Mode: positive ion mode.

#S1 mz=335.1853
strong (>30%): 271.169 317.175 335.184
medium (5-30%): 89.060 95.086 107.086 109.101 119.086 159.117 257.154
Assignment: Composition C19H27O5+; not identified further. RT = 8.9 min.
Peaks: 95.086 = C7H11+; 107.086 = C8H11+; 109.101 = C8H13+; 119.086 = C9H11+; 159.117 = C12H15+ (C7H12O5 lost); 257.154 = C17H21O2+ (C2H6O3 lost); 271.169 = C18H23O2+ (CH2O2 + H2O lost); 317.175 = C19H25O4+ (H2O lost); 335.184 = precursor

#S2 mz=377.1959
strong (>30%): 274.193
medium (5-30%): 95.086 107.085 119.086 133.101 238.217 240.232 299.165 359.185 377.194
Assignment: C21H29O6+; most likely C21H28O6 as [M+H]+. No structure assigned. RT = 8.9 min.
Peaks: 95.086 = C7H11+; 107.085 = C8H11+; 119.086 = C9H11+; 133.101 = C10H13+; 274.193 = C18H26O2+•; 299.165 = C19H23O3+ (C2H6O3 lost); 359.185 = C21H27O5+ (H2O lost); 377.194 = precursor

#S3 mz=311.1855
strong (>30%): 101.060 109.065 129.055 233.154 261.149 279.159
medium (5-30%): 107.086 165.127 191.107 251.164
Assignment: Composition C17H27O5+; not identified further. RT = 8.9 min.
Peaks: 101.060 = C5H9O2+; 107.086 = C8H11+; 109.065 = C7H9O+; 129.055 = C6H9O3+ (C11H18O2 lost); 165.127 = C11H17O+ (C6H10O4 lost); 191.107 = C12H15O2+ (C5H12O3 lost); 233.154 = C15H21O2+ (C2H6O3 lost); 251.164 = C15H23O3+ (C2H4O2 lost); 261.149 = C16H21O3+ (CH6O2 lost); 279.159 = C16H23O4+ (CH4O lost)

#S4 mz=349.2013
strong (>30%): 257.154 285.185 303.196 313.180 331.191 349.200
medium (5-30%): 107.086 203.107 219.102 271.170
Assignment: Composition C20H29O5+; not identified further. RT = 8.9 min.
Peaks: 107.086 = C8H11+; 203.107 = C13H15O2+ (C7H14O3 lost); 219.102 = C13H15O3+ (C7H14O2 lost); 257.154 = C17H21O2+ (C3H8O3 lost); 271.170 = C18H23O2+ (C2H6O3 lost); 285.185 = C19H25O2+ (CH2O2 + H2O lost); 303.196 = C19H27O3+ (CH2O2 lost); 313.180 = C20H25O3+ (2 H2O lost); 331.191 = C20H27O4+ (H2O lost); 349.200 = precursor

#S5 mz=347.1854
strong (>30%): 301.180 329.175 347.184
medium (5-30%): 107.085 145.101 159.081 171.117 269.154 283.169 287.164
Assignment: Composition C20H27O5+; not identified further. RT = 8.9 min.
Peaks: 107.085 = C8H11+; 145.101 = C11H13+; 159.081 = C11H11O+ (C9H16O4 lost); 171.117 = C13H15+ (C7H12O5 lost); 269.154 = C18H21O2+ (C2H6O3 lost); 283.169 = C19H23O2+ (CH2O2 + H2O lost); 287.164 = C18H23O3+ (C2H4O2 lost); 301.180 = C19H25O3+ (CH2O2 lost); 329.175 = C20H25O4+ (H2O lost); 347.184 = precursor

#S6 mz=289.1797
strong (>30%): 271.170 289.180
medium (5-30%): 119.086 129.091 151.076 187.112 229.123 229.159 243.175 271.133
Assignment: Composition C18H25O3+; not identified further. RT = 8.9 min.
Peaks: 119.086 = C9H11+ (C9H14O3 lost); 129.091 = C7H13O2+ (C11H12O lost); 151.076 = C9H11O2+ (C9H14O lost); 187.112 = C13H15O+ (C5H10O2 lost); 229.123 = C15H17O2+ (C3H8O lost); 229.159 = C16H21O+ (C2H4O2 lost); 243.175 = C17H23O+ (CH2O2 lost); 271.170 = C18H23O2+ (H2O lost); 289.180 = precursor

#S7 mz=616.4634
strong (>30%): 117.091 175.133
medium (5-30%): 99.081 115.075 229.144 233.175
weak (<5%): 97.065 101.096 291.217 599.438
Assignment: PPG (10), CC(O)COC(C)COC(C)COC(C)COC(C)COC(C)COC(C)COC(C)COC(C)COC(C)CO or a close isomer (C30H62O11, [M+NH4]+). Class: Organooxygen compounds. RT = 9.0 min.
Peaks: 99.081 = C6H11O+; 115.075 = C6H11O2+; 117.091 = C6H13O2+; 175.133 = C9H19O3+; 229.144 = C12H21O4+; 233.175 = C12H25O4+; 291.217 = C15H31O5+
Possible structures for C30H62O11 [M+NH4]+ (probability): PPG (10), CC(O)COC(C)COC(C)COC(C)COC(C)COC(C)COC(C)COC(C)COC(C)COC(C)CO 47%; CC(O)COC(C)COC(C)COC(C)COC(C)COCC(C)OCC(C)OCC(C)OCC(C)OCC(C)O 10%; not listed 43%

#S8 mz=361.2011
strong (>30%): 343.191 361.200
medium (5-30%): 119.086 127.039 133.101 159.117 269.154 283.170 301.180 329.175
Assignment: Composition C21H29O5+; not identified further. RT = 9.0 min.
Peaks: 119.086 = C9H11+; 127.039 = C6H7O3+; 133.101 = C10H13+; 159.117 = C12H15+; 269.154 = C18H21O2+ (C3H8O3 lost); 283.170 = C19H23O2+ (C2H6O3 lost); 301.180 = C19H25O3+ (C2H4O2 lost); 329.175 = C20H25O4+ (CH4O lost); 343.191 = C21H27O4+ (H2O lost); 361.200 = precursor

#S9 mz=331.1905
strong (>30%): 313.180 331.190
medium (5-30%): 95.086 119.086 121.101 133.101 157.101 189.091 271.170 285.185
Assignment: Composition C20H27O4+; not identified further. RT = 9.0 min.
Peaks: 95.086 = C7H11+; 119.086 = C9H11+; 121.101 = C9H13+; 133.101 = C10H13+ (C10H14O4 lost); 157.101 = C12H13+ (C8H14O4 lost); 189.091 = C12H13O2+ (C8H14O2 lost); 271.170 = C18H23O2+ (C2H4O2 lost); 285.185 = C19H25O2+ (CH2O2 lost); 313.180 = C20H25O3+ (H2O lost); 331.190 = precursor

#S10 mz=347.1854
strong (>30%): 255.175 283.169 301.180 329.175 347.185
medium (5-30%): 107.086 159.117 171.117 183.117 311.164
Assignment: Composition C20H27O5+; not identified further. RT = 9.1 min.
Peaks: 107.086 = C8H11+; 159.117 = C12H15+ (C8H12O5 lost); 171.117 = C13H15+ (C7H12O5 lost); 183.117 = C14H15+ (C6H12O5 lost); 255.175 = C18H23O+ (C2H4O4 lost); 283.169 = C19H23O2+ (CH2O2 + H2O lost); 301.180 = C19H25O3+ (CH2O2 lost); 311.164 = C20H23O3+ (2 H2O lost); 329.175 = C20H25O4+ (H2O lost); 347.185 = precursor

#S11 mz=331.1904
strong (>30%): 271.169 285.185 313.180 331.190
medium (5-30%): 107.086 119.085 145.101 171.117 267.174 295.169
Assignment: Composition C20H27O4+; not identified further. RT = 9.1 min.
Peaks: 107.086 = C8H11+; 119.085 = C9H11+; 145.101 = C11H13+ (C9H14O4 lost); 171.117 = C13H15+ (C7H12O4 lost); 267.174 = C19H23O+ (CH2O2 + H2O lost); 271.169 = C18H23O2+ (C2H4O2 lost); 285.185 = C19H25O2+ (CH2O2 lost); 295.169 = C20H23O2+ (2 H2O lost); 313.180 = C20H25O3+ (H2O lost); 331.190 = precursor

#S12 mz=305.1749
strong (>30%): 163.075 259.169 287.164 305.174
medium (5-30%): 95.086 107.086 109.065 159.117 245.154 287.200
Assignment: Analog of parthenolide (C=C1C(=O)OC2C1CCC(C)=CCCC1(C)OC21); mass difference +56.0262, +C3H4O. (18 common, 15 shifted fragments) Formula C18H24O4, [M+H]+. Treat the relationship as a lead only. RT = 9.2 min.
Peaks: 95.086 = C7H11+; 107.086 = C8H11+ (C10H14O4 lost); 109.065 = C7H9O+ (C11H16O3 lost); 159.117 = C12H15+ (C6H10O4 lost); 245.154 = C16H21O2+ (C2H4O2 lost); 259.169 = C17H23O2+ (CH2O2 lost); 287.164 = C18H23O3+ (H2O lost); 305.174 = precursor

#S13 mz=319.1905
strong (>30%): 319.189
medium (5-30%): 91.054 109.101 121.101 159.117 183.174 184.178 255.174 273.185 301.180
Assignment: Composition C19H27O4+; not identified further. RT = 9.2 min.
Peaks: 91.054 = C7H7+; 109.101 = C8H13+; 121.101 = C9H13+ (C10H14O4 lost); 159.117 = C12H15+ (C7H12O4 lost); 183.174 = C12H23O+ (C7H4O3 lost); 255.174 = C18H23O+ (CH2O2 + H2O lost); 273.185 = C18H25O2+ (CH2O2 lost); 301.180 = C19H25O3+ (H2O lost); 319.189 = precursor

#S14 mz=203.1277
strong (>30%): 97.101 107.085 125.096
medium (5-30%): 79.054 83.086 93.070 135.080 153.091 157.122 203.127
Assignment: Composition C10H19O4+; not identified further. Possibly formed in the source. RT = 9.2 min.
Peaks: 79.054 = C6H7+ (C4H12O4 lost); 83.086 = C6H11+ (C4H8O4 lost); 93.070 = C7H9+ (C3H10O4 lost); 97.101 = C7H13+ (C3H6O4 lost); 107.085 = C8H11+ (C2H8O4 lost); 125.096 = C8H13O+ (C2H6O3 lost); 135.080 = C9H11O+ (CH8O3 lost); 153.091 = C9H13O2+ (CH6O2 lost); 157.122 = C9H17O2+ (CH2O2 lost); 203.127 = precursor

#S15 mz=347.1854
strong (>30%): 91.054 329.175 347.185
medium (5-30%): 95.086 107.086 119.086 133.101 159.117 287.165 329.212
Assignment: Composition C20H27O5+; not identified further. RT = 9.4 min.
Peaks: 91.054 = C7H7+; 95.086 = C7H11+; 107.086 = C8H11+; 119.086 = C9H11+; 133.101 = C10H13+; 159.117 = C12H15+ (C8H12O5 lost); 287.165 = C18H23O3+ (C2H4O2 lost); 329.175 = C20H25O4+ (H2O lost); 347.185 = precursor

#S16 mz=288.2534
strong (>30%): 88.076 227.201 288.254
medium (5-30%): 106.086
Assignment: Level 2: Lauryl diethanolamide | C16H33NO3 | [M+H]+ | C(O)CN(CCO)C(=O)CCCCCCCCCCC Branching and double-bond position are not determined by this spectrum. (Lipids and lipid-like molecules / Fatty Acyls). RT = 9.4 min.
Peaks: 88.076 = C4H10NO+; 106.086 = C4H12NO2+ (C12H22O lost); 227.201 = C14H27O2+ (C2H7NO lost); 288.254 = precursor

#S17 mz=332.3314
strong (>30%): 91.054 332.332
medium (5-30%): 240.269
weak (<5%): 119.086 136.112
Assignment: Benzyl-dimethyl-tetradecylammonium, CCCCCCCCCCCCCC[N+](C)(C)Cc1ccccc1 or a close isomer (C23H42N, [M]+). Class: Benzene and substituted derivatives. RT = 9.5 min.
Peaks: 91.054 = C7H7+; 119.086 = C9H11+; 136.112 = C9H14N+ (C14H28 lost); 240.269 = C16H34N+ (C7H8 lost); 332.332 = precursor
Possible structures for C23H42N [M]+ (probability): Benzyl-dimethyl-tetradecylammonium, CCCCCCCCCCCCCC[N+](C)(C)Cc1ccccc1 98%; not listed 2%

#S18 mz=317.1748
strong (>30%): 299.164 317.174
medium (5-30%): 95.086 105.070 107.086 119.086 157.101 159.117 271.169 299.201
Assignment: Composition C19H25O4+; not identified further. RT = 9.5 min.
Peaks: 95.086 = C7H11+; 105.070 = C8H9+; 107.086 = C8H11+; 119.086 = C9H11+ (C10H14O4 lost); 157.101 = C12H13+ (C7H12O4 lost); 159.117 = C12H15+ (C7H10O4 lost); 271.169 = C18H23O2+ (CH2O2 lost); 299.164 = C19H23O3+ (H2O lost); 317.174 = precursor

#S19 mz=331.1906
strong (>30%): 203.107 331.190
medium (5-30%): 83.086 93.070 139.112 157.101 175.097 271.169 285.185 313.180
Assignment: Composition C20H27O4+; not identified further. RT = 9.5 min.
Peaks: 83.086 = C6H11+; 93.070 = C7H9+; 139.112 = C9H15O+ (C11H12O3 lost); 157.101 = C12H13+ (C8H14O4 lost); 175.097 = C8H15O4+ (C12H12 lost); 203.107 = C13H15O2+ (C7H12O2 lost); 271.169 = C18H23O2+ (C2H4O2 lost); 285.185 = C19H25O2+ (CH2O2 lost); 313.180 = C20H25O3+ (H2O lost); 331.190 = precursor

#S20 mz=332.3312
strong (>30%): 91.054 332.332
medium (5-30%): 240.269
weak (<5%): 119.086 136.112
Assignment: Benzyl-dimethyl-tetradecylammonium, CCCCCCCCCCCCCC[N+](C)(C)Cc1ccccc1 or a close isomer (C23H42N, [M]+). Class: Benzene and substituted derivatives. RT = 9.6 min.
Peaks: 91.054 = C7H7+; 119.086 = C9H11+; 240.269 = C16H34N+ (C7H8 lost); 332.332 = precursor
Possible structures for C23H42N [M]+ (probability): Benzyl-dimethyl-tetradecylammonium, CCCCCCCCCCCCCC[N+](C)(C)Cc1ccccc1 99%; not listed 1%

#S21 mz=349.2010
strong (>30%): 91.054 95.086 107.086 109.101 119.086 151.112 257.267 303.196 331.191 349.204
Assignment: Composition C20H29O5+; not identified further. RT = 9.6 min.
Peaks: 91.054 = C7H7+; 95.086 = C7H11+; 107.086 = C8H11+; 109.101 = C8H13+; 119.086 = C9H11+; 151.112 = C10H15O+ (C10H14O4 lost); 303.196 = C19H27O3+ (CH2O2 lost); 331.191 = C20H27O4+ (H2O lost); 349.204 = precursor

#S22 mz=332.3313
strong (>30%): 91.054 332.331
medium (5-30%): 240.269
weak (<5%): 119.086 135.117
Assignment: Composition C23H42N+; not identified further. Class: Benzene and substituted derivatives. RT = 9.7 min.
Peaks: 91.054 = C7H7+; 240.269 = C16H34N+ (C7H8 lost); 332.331 = precursor

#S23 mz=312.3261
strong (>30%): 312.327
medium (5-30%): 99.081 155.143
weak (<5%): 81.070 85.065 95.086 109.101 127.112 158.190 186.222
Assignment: Composition C20H42NO+; not identified further. RT = 9.7 min.
Peaks: 81.070 = C6H9+; 85.065 = C5H9O+; 95.086 = C7H11+; 99.081 = C6H11O+; 109.101 = C8H13+; 127.112 = C8H15O+ (C12H27N lost); 155.143 = C10H19O+ (C10H23N lost); 158.190 = C10H24N+ (C10H18O lost); 186.222 = C12H28N+ (C8H14O lost); 312.327 = precursor

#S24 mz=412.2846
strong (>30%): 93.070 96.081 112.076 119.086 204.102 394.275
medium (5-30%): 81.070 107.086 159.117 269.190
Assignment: Composition C26H38NO3+; not identified further. RT = 9.7 min.
Peaks: 81.070 = C6H9+; 93.070 = C7H9+; 96.081 = C6H10N+; 107.086 = C8H11+; 112.076 = C6H10NO+; 119.086 = C9H11+; 159.117 = C12H15+; 204.102 = C12H14NO2+; 269.190 = C19H25O+ (C7H13NO2 lost); 394.275 = C26H36NO2+ (H2O lost)

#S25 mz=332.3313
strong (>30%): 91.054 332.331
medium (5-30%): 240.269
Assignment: Benzyl-dimethyl-tetradecylammonium, CCCCCCCCCCCCCC[N+](C)(C)Cc1ccccc1 or a close isomer (C23H42N, [M]+). Class: Benzene and substituted derivatives. RT = 9.8 min.
Peaks: 91.054 = C7H7+; 240.269 = C16H34N+ (C7H8 lost); 332.331 = precursor
Possible structures for C23H42N [M]+ (probability): Benzyl-dimethyl-tetradecylammonium, CCCCCCCCCCCCCC[N+](C)(C)Cc1ccccc1 99%; not listed 1%

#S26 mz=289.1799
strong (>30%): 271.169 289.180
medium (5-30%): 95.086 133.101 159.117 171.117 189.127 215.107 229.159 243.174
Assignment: Composition C18H25O3+; not identified further. RT = 9.8 min.
Peaks: 95.086 = C7H11+ (C11H14O3 lost); 133.101 = C10H13+ (C8H12O3 lost); 159.117 = C12H15+ (C6H10O3 lost); 171.117 = C13H15+ (C5H10O3 lost); 189.127 = C13H17O+ (C5H8O2 lost); 215.107 = C14H15O2+ (C4H10O lost); 229.159 = C16H21O+ (C2H4O2 lost); 243.174 = C17H23O+ (CH2O2 lost); 271.169 = C18H23O2+ (H2O lost); 289.180 = precursor

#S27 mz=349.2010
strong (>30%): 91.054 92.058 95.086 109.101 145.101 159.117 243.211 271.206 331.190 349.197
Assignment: Ion formula probably C20H29O5+. RT = 9.8 min.
Peaks: 91.054 = C7H7+; 95.086 = C7H11+; 109.101 = C8H13+; 145.101 = C11H13+; 159.117 = C12H15+ (C8H14O5 lost); 243.211 = C18H27+ (C2H2O5 lost); 271.206 = C19H27O+ (CH2O4 lost); 331.190 = C20H27O4+ (H2O lost); 349.197 = precursor

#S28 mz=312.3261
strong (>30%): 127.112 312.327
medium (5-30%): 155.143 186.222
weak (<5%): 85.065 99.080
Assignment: Composition C20H42NO+; not identified further. RT = 9.8 min.
Peaks: 127.112 = C8H15O+ (C12H27N lost); 155.143 = C10H19O+ (C10H23N lost); 186.222 = C12H28N+ (C8H14O lost); 312.327 = precursor

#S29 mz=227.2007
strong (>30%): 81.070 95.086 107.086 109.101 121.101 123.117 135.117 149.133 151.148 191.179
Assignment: Composition C14H27O2+; not identified further. RT = 9.8 min.
Peaks: 81.070 = C6H9+ (C8H18O2 lost); 95.086 = C7H11+ (C7H16O2 lost); 107.086 = C8H11+ (C6H16O2 lost); 109.101 = C8H13+ (C6H14O2 lost); 121.101 = C9H13+ (C5H14O2 lost); 123.117 = C9H15+ (C5H12O2 lost); 149.133 = C11H17+ (C3H10O2 lost); 151.148 = C11H19+ (C3H8O2 lost); 191.179 = C14H23+ (2 H2O lost)

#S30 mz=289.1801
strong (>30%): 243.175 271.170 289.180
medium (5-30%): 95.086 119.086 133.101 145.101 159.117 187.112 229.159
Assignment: Composition C18H25O3+; not identified further. RT = 9.9 min.
Peaks: 95.086 = C7H11+ (C11H14O3 lost); 119.086 = C9H11+ (C9H14O3 lost); 133.101 = C10H13+ (C8H12O3 lost); 145.101 = C11H13+ (C7H12O3 lost); 159.117 = C12H15+ (C6H10O3 lost); 187.112 = C13H15O+ (C5H10O2 lost); 229.159 = C16H21O+ (C2H4O2 lost); 243.175 = C17H23O+ (CH2O2 lost); 271.170 = C18H23O2+ (H2O lost); 289.180 = precursor

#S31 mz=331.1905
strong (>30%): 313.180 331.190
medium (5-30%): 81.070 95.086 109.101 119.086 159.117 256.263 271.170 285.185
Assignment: Composition C20H27O4+; not identified further. RT = 9.9 min.
Peaks: 81.070 = C6H9+; 95.086 = C7H11+; 109.101 = C8H13+; 119.086 = C9H11+; 159.117 = C12H15+ (C8H12O4 lost); 271.170 = C18H23O2+ (C2H4O2 lost); 285.185 = C19H25O2+ (CH2O2 lost); 313.180 = C20H25O3+ (H2O lost); 331.190 = precursor

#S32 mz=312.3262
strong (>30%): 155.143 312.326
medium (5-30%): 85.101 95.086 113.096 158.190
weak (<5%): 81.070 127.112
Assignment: Composition C20H42NO+; not identified further. Possibly formed in the source. RT = 10.0 min.
Peaks: 81.070 = C6H9+; 85.101 = C6H13+; 95.086 = C7H11+; 113.096 = C7H13O+ (C13H29N lost); 155.143 = C10H19O+ (C10H23N lost); 158.190 = C10H24N+ (C10H18O lost); 312.326 = precursor

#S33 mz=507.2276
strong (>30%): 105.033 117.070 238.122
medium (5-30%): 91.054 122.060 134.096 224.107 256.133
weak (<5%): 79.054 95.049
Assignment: Level 2: Asperphenamate | C32H30N2O4 | [M+H]+ | O=C(NC(COC(=O)C(Cc1ccccc1)NC(=O)c1ccccc1)Cc1ccccc1)c1ccccc1 Isomers are not excluded. Belongs to Organic acids and derivatives / Carboxylic acids and derivatives. RT = 10.1 min.
Peaks: 79.054 = C6H7+ from *c1ccccc1; 91.054 = C7H7+ benzyl/tropylium; 95.049 = C6H7O+; 105.033 = C7H5O+ benzoyl; 117.070 = C9H9+; 122.060 = C7H8NO+ from *NC(=O)c1ccccc1; 134.096 = C9H12N+; 224.107 = C15H14NO+ from *C(Cc1ccccc1)NC(=O)c1ccccc1; 238.122 = C16H16NO+ from *CC(Cc1ccccc1)NC(=O)c1ccccc1; 256.133 = C16H18NO2+

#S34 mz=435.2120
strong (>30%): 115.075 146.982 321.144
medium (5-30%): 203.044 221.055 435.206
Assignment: C18H37NaO8P+; most likely C18H37O8P as [M+Na]+. No structure assigned. Class: Organic phosphoric acids and derivatives. RT = 10.2 min.
Peaks: 115.075 = C6H11O2+; 146.982 = C2H5NaO4P+; 203.044 = C6H13NaO4P+; 221.055 = C6H15NaO5P+; 321.144 = C12H27NaO6P+ (C6H10O2 lost)
Possible structures for C18H37O8P [M+Na]+ (probability): bis(2-butoxyethyl) 2-(4-oxobutoxy)ethyl phosphate, CCCCOCCOP(=O)(OCCOCCCC)OCCOCCCC=O 11%; CCCCOCCOP(=O)(OCCOCCCC)OCCOC(=O)CCC (in silico) 8%; CCCCOCCOP(=O)(OCCOCCCC)OCCOC(=O)C(C)C (in silico) 3%; not listed 78%

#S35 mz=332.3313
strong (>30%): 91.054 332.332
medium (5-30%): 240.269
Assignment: Composition C23H42N+; not identified further. Class: Benzene and substituted derivatives. RT = 10.3 min.
Peaks: 91.054 = C7H7+; 240.269 = C16H34N+ (C7H8 lost); 332.332 = precursor

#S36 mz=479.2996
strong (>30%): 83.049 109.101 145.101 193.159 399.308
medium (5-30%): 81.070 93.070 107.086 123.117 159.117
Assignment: Composition C27H43O7+; not identified further. RT = 10.3 min.
Peaks: 81.070 = C6H9+; 83.049 = C5H7O+; 93.070 = C7H9+; 107.086 = C8H11+; 109.101 = C8H13+; 123.117 = C9H15+; 145.101 = C11H13+; 159.117 = C12H15+; 193.159 = C13H21O+

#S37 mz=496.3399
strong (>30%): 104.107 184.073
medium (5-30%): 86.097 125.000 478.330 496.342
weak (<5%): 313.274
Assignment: Fragments are those of a lysophosphatidylcholine. Mass fits LPC 16:0, C24H50NO7P, as [M+H]+. RT = 10.3 min.
Peaks: 86.097 = C5H12N+; 104.107 = C5H14NO+; 125.000 = C2H6O4P+; 184.073 = C5H15NO4P+; 478.330 = C24H49NO6P+ (H2O lost); 496.342 = precursor

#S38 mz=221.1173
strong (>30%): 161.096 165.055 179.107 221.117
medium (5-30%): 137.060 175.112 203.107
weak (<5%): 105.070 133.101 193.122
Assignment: C13H17O3+; most likely C13H16O3 as [M+H]+. No structure assigned. RT = 10.4 min.
Peaks: 137.060 = C8H9O2+ (C5H8O lost); 161.096 = C11H13O+ (C2H4O2 lost); 165.055 = C9H9O3+ (C4H8 lost); 175.112 = C12H15O+ (CH2O2 lost); 179.107 = C11H15O2+ (C2H2O lost); 203.107 = C13H15O2+ (H2O lost); 221.117 = precursor
Possible structures for C13H16O3 [M+H]+ (probability): CC(=O)C=CC12OC1(C)C=CC(=O)C2(C)C 11%; 7-tert-butyl-1-oxaspiro[4.5]deca-6,9-diene-2,8-dione, CC(C)(C)C1=CC2(C=CC1=O)CCC(=O)O2 5%; not listed 84%

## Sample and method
Source given for the study: environmental samples
Mass spectrometer: Q Exactive
Run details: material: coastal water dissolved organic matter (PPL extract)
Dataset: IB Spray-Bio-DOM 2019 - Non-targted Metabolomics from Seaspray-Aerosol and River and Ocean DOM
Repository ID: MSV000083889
